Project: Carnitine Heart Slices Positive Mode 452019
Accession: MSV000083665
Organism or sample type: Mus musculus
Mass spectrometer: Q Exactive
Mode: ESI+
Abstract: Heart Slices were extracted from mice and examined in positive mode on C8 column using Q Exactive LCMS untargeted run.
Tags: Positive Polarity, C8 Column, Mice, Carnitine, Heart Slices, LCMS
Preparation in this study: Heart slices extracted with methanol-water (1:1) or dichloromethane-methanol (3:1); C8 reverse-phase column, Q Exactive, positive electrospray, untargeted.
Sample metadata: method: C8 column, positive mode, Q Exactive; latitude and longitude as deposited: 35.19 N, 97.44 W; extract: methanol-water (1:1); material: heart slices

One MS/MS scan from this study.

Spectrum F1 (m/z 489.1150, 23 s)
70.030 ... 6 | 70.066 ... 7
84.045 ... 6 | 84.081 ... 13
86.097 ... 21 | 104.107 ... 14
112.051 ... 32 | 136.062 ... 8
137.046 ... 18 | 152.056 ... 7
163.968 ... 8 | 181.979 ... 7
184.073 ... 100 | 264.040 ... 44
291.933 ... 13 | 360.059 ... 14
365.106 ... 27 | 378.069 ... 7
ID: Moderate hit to Citicoline, c1cc(N)nc(=O)n1C1OC(COP(=O)(O)OP(=O)(O)OCC[N+](C)(C)C)C(O)C1O; C14H27N4O11P2 as [M]+. The formula is firmer than the structure. (Nucleosides, nucleotides, and analogues / Pyrimidine nucleotides).
Assigned peaks: m/z 86.097 C5H12N+; m/z 104.107 C5H14NO+; m/z 112.051 C4H6N3O+
